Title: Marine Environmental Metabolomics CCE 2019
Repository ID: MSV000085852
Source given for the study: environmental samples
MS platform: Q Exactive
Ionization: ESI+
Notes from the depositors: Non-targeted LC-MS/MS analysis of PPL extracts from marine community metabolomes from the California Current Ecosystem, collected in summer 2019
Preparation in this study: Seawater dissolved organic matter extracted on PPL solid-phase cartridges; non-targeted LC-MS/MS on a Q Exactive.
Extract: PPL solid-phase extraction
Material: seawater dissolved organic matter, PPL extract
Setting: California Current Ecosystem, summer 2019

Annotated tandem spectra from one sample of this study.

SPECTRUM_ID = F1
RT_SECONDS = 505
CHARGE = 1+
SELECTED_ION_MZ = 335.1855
(81.0707, 14) "C6H9+" / (93.0705, 15) "C7H9+" / (95.0860, 13) "C7H11+" / (105.0703, 15) "C8H9+" / (107.0861, 17) "C8H11+"
(119.0857, 18) "C9H11+" / (121.1014, 15) "C9H13+" / (123.0809, 17) "C8H11O+" / (133.1016, 21) "C10H13+" / (145.1011, 18)
(157.1014, 18) "C12H13+" / (159.1172, 24) "C12H15+" / (161.0964, 13) "C11H13O+" / (171.1171, 18) "C13H15+" / (173.0958, 18) "C12H13O+"
(173.1326, 19) "C13H17+" / (175.1123, 14) "C12H15O+" / (177.0910, 13) "C11H13O2+" / (183.1169, 13) "C14H15+" / (187.1127, 13) "C13H15O+"
(201.1271, 13) / (211.1483, 14) "C16H19+" / (215.1068, 15) "C14H15O2+" / (215.1435, 17) "C15H19O+" / (229.1229, 13) "C15H17O2+"
(229.1582, 17) / (243.1386, 20) "C16H19O2+ (loss of C3H8O3)" / (243.1745, 14) "C17H23O+ (loss of C2H4O4)" / (257.1537, 23) "C17H21O2+ (loss of C2H6O3)" / (271.1692, 31)
(275.1647, 19) "C17H23O3+ (loss of C2H4O2)" / (289.1797, 28) / (299.1645, 18) "C19H23O3+ (loss of 2 H2O)" / (303.1589, 45) / (317.1749, 56) "C19H25O4+ (loss of H2O)"
(335.1848, 100) "C19H27O5+ precursor"
$$$$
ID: Ion formula C19H27O5+; adduct and structure open. (p = 1.00)

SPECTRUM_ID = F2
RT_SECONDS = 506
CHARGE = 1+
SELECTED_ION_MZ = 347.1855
(81.0704, 19) "C6H9+" / (93.0705, 20) "C7H9+" / (95.0860, 16) "C7H11+" / (105.0703, 19) "C8H9+" / (107.0859, 24) "C8H11+"
(109.0653, 18) "C7H9O+" / (119.0860, 26) "C9H11+" / (121.1015, 19) "C9H13+" / (133.1012, 18) "C10H13+" / (135.0804, 16) "C9H11O+"
(145.1015, 18) / (149.0962, 15) "C10H13O+" / (157.1012, 24) "C12H13+" / (169.1007, 15) / (171.1169, 20) "C13H15+"
(173.0961, 16) "C12H13O+" / (173.1327, 16) "C13H17+" / (175.1116, 16) "C12H15O+" / (183.1169, 17) "C14H15+" / (199.1118, 15) "C14H15O+"
(209.1326, 17) "C16H17+" / (213.1280, 16) "C15H17O+" / (227.1075, 17) "C15H15O2+" / (227.1436, 20) "C16H19O+" / (241.1225, 16) "C16H17O2+"
(241.1584, 19) / (243.1379, 14) "C16H19O2+" / (255.1748, 16) "C18H23O+ (loss of C2H4O4)" / (269.1541, 27) "C18H21O2+ (loss of C2H6O3)" / (283.1694, 36) "C19H23O2+ (loss of CH2O2 + H2O)"
(287.1644, 29) "C18H23O3+ (loss of C2H4O2)" / (301.1439, 17) "C18H21O4+ (loss of C2H6O)" / (301.1802, 43) "C19H25O3+ (loss of CH2O2)" / (311.1644, 22) "C20H23O3+ (loss of 2 H2O)" / (329.1750, 56) "C20H25O4+ (loss of H2O)"
(347.1849, 100) "C20H27O5+ precursor"
$$$$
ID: Ion formula C20H27O5+; adduct and structure open. (p = 1.00)

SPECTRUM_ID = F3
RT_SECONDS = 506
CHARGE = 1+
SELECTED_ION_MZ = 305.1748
(81.0706, 19) "C6H9+" / (93.0704, 19) "C7H9+" / (95.0859, 23) "C7H11+" / (107.0859, 26) "C8H11+" / (109.0652, 36) "C7H9O+"
(119.0861, 22) "C9H11+" / (121.1016, 22) "C9H13+" / (123.0810, 18) "C8H11O+" / (133.1013, 17) "C10H13+" / (143.0856, 17) "C11H11+"
(145.1013, 18) / (151.0754, 33) "C9H11O2+" / (157.1013, 27) "C12H13+" / (159.1170, 30) "C12H15+" / (161.0966, 18) "C11H13O+"
(171.1168, 31) "C13H15+" / (173.0967, 16) "C12H13O+" / (173.1321, 18) / (175.1121, 20) "C12H15O+" / (185.0967, 16) "C13H13O+"
(185.1323, 18) "C14H17+" / (189.0911, 16) "C12H13O2+" / (199.1120, 18) "C14H15O+" / (199.1481, 25) "C15H19+" / (203.1066, 16) "C13H15O2+"
(227.1067, 19) "C15H15O2+ (loss of C3H10O2)" / (227.1429, 21) "C16H19O+ (loss of C2H6O3)" / (231.1374, 20) / (241.1588, 25) "C17H21O+ (loss of CH2O2 + H2O)" / (245.1166, 18)
(245.1534, 32) / (259.1352, 18) / (259.1693, 49) "C17H23O2+ (loss of CH2O2)" / (269.1537, 27) "C18H21O2+ (loss of 2 H2O)" / (287.1644, 80) "C18H23O3+ (loss of H2O)"
(305.1748, 100) "C18H25O4+ precursor"
$$$$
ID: Ion formula C18H25O4+; adduct and structure open. (p = 1.00)

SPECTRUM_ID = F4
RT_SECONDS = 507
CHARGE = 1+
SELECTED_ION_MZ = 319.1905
(95.0862, 32) "C7H11+" / (105.0702, 22) "C8H9+" / (107.0858, 27) "C8H11+" / (119.0859, 25) "C9H11+" / (121.1015, 23) "C9H13+"
(123.0809, 28) "C8H11O+" / (133.1013, 25) "C10H13+" / (135.0803, 18) "C9H11O+" / (145.1015, 29) / (147.1169, 18) "C11H15+"
(157.1012, 24) "C12H13+" / (159.1167, 31) "C12H15+" / (161.0964, 22) "C11H13O+" / (171.1172, 29) "C13H15+" / (173.1329, 24) "C13H17+"
(185.1327, 26) "C14H17+" / (187.1116, 23) "C13H15O+" / (199.1118, 18) "C14H15O+" / (201.1278, 21) "C14H17O+" / (213.1271, 24)
(217.1222, 21) "C14H17O2+" / (227.1074, 19) / (227.1428, 22) / (241.1227, 21) "C16H17O2+ (loss of C3H10O2)" / (241.1588, 21) "C17H21O+ (loss of C2H6O3)"
(245.1536, 22) "C16H21O2+ (loss of C3H6O2)" / (255.1391, 24) "C17H19O2+ (loss of C2H8O2)" / (255.1738, 28) / (259.1338, 26) "C16H19O3+ (loss of C3H8O)" / (259.1691, 38)
(273.1492, 32) "C17H21O3+ (loss of C2H6O)" / (273.1852, 40) "C18H25O2+ (loss of CH2O2)" / (283.1701, 26) "C19H23O2+ (loss of 2 H2O)" / (301.1443, 34) / (301.1804, 69) "C19H25O3+ (loss of H2O)"
(319.1908, 100) "C19H27O4+ precursor"
$$$$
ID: Ion formula C19H27O4+; adduct and structure open. (p = 1.00)

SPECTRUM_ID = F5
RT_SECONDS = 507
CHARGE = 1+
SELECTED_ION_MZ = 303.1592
(81.0704, 12) "C6H9+" / (83.0498, 11) "C5H7O+" / (95.0860, 12) "C7H11+" / (105.0702, 13) "C8H9+" / (107.0858, 12) "C8H11+"
(109.1016, 11) "C8H13+" / (119.0858, 17) "C9H11+" / (121.1014, 15) "C9H13+" / (133.1015, 13) "C10H13+" / (143.0858, 13) "C11H11+"
(145.1012, 19) / (157.1016, 20) "C12H13+" / (159.0804, 12) "C11H11O+" / (159.1170, 20) "C12H15+" / (169.1012, 12) "C13H13+"
(171.1169, 18) "C13H15+" / (173.0963, 21) "C12H13O+" / (173.1324, 12) "C13H17+" / (175.1119, 26) "C12H15O+" / (183.1166, 11) "C14H15+"
(187.1118, 13) "C13H15O+" / (197.1323, 18) "C15H17+" / (199.1123, 12) "C14H15O+" / (201.0911, 14) "C13H13O2+" / (201.1277, 11) "C14H17O+"
(211.1487, 13) "C16H19+ (loss of C2H4O4)" / (215.1430, 16) "C15H19O+ (loss of C3H4O3)" / (225.1272, 14) / (229.1587, 12) "C16H21O+ (loss of C2H2O3)" / (239.1431, 19) "C17H19O+ (loss of CH2O2 + H2O)"
(243.1377, 28) / (257.1534, 42) / (267.1399, 11) "C18H19O2+ (loss of 2 H2O)" / (285.1490, 46) "C18H21O3+ (loss of H2O)" / (285.1852, 23)
(303.1593, 100) "C18H23O4+ precursor"
$$$$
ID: Ion formula C18H23O4+; adduct and structure open. (p = 1.00)

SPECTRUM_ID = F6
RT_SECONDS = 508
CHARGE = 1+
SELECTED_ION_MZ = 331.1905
(81.0705, 14) "C6H9+" / (93.0704, 14) "C7H9+" / (95.0860, 14) "C7H11+" / (105.0702, 16) "C8H9+" / (107.0860, 18) "C8H11+"
(109.0650, 13) "C7H9O+" / (119.0858, 18) "C9H11+" / (123.0807, 14) "C8H11O+" / (133.1012, 15) "C10H13+" / (135.0803, 16) "C9H11O+"
(145.1016, 18) / (147.0801, 14) "C10H11O+" / (157.1010, 22) "C12H13+" / (159.0802, 15) "C11H11O+" / (159.1171, 13) "C12H15+"
(161.0962, 15) "C11H13O+" / (171.1168, 23) "C13H15+" / (173.0960, 18) "C12H13O+" / (183.1167, 19) "C14H15+" / (187.1119, 16) "C13H15O+"
(197.1328, 15) "C15H17+" / (211.1121, 20) "C15H15O+" / (215.1066, 17) "C14H15O2+" / (225.1284, 17) "C16H17O+" / (229.1224, 15) "C15H17O2+"
(253.1587, 14) "C18H21O+ (loss of C2H6O3)" / (267.1398, 14) "C18H19O2+ (loss of C2H8O2)" / (267.1728, 18) / (271.1352, 16) / (271.1680, 21)
(285.1514, 21) / (285.1834, 25) / (295.1698, 20) "C20H23O2+ (loss of 2 H2O)" / (313.1441, 26) / (313.1803, 44) "C20H25O3+ (loss of H2O)"
(331.1906, 100) "C20H27O4+ precursor"
$$$$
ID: Ion formula C20H27O4+; adduct and structure open. (p = 1.00)

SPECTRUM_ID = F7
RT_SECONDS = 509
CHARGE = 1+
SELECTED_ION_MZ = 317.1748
(81.0705, 20) "C6H9+" / (83.0499, 21) "C5H7O+" / (95.0862, 21) "C7H11+" / (97.0651, 15) "C6H9O+" / (101.0602, 58) "C5H9O2+"
(107.0860, 24) "C8H11+" / (111.0445, 64) "C6H7O2+" / (119.0857, 19) "C9H11+" / (129.0549, 43) "C6H9O3+" / (133.1012, 16) "C10H13+"
(135.1169, 33) "C10H15+" / (145.1012, 15) / (147.0657, 20) "C6H11O4+" / (147.1167, 16) "C11H15+" / (153.1273, 35) "C10H17O+"
(157.1012, 17) "C12H13+" / (171.1172, 19) "C13H15+" / (171.1379, 19) "C10H19O2+" / (173.0960, 18) "C12H13O+" / (183.1174, 18) "C14H15+"
(187.1120, 20) "C13H15O+" / (197.1323, 19) "C15H17+" / (211.1124, 18) "C15H15O+" / (211.1484, 16) "C16H19+" / (215.1057, 16)
(225.1640, 18) "C17H21+ (loss of C2H4O4)" / (229.1223, 18) "C15H17O2+ (loss of C4H8O2)" / (239.1432, 15) "C17H19O+ (loss of C2H6O3)" / (243.1373, 16) / (253.1585, 20)
(257.1275, 48) / (257.1543, 26) "C17H21O2+ (loss of C2H4O2)" / (271.1697, 37) "C18H23O2+ (loss of CH2O2)" / (299.1284, 16) / (299.1646, 52) "C19H23O3+ (loss of H2O)"
(317.1752, 100) "C19H25O4+ precursor"
$$$$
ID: Ion formula C19H25O4+; adduct and structure open. (p = 0.99)

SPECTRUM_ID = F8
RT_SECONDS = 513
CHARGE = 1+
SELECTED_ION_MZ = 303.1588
(81.0706, 15) "C6H9+" / (93.0704, 12) "C7H9+" / (95.0860, 17) "C7H11+" / (105.0704, 12) "C8H9+" / (107.0862, 25) "C8H11+"
(109.0651, 11) "C7H9O+" / (109.1016, 11) "C8H13+" / (119.0859, 27) "C9H11+" / (121.1012, 17) "C9H13+" / (131.0854, 13) "C10H11+"
(133.1015, 18) "C10H13+" / (135.1172, 11) "C10H15+" / (145.1012, 22) / (147.0807, 12) "C10H11O+" / (157.1015, 23) "C12H13+"
(159.1170, 25) "C12H15+" / (169.1018, 14) "C13H13+" / (171.1167, 19) "C13H15+" / (173.0964, 16) "C12H13O+" / (173.1335, 14) "C13H17+"
(183.1169, 17) "C14H15+" / (185.1327, 14) "C14H17+" / (187.1118, 14) "C13H15O+" / (197.1322, 21) / (201.1282, 13) "C14H17O+"
(211.1483, 26) "C16H19+ (loss of C2H4O4)" / (215.1068, 14) "C14H15O2+ (loss of C4H8O2)" / (215.1425, 13) / (225.1280, 16) "C16H17O+ (loss of C2H6O3)" / (229.1228, 11) "C15H17O2+ (loss of C3H6O2)"
(239.1434, 18) "C17H19O+ (loss of CH2O2 + H2O)" / (243.1377, 27) / (257.1538, 35) "C17H21O2+ (loss of CH2O2)" / (285.1489, 49) "C18H21O3+ (loss of H2O)" / (285.1850, 31)
(303.1594, 100) "C18H23O4+ precursor"
$$$$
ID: Ion formula C18H23O4+; adduct and structure open. (p = 1.00)
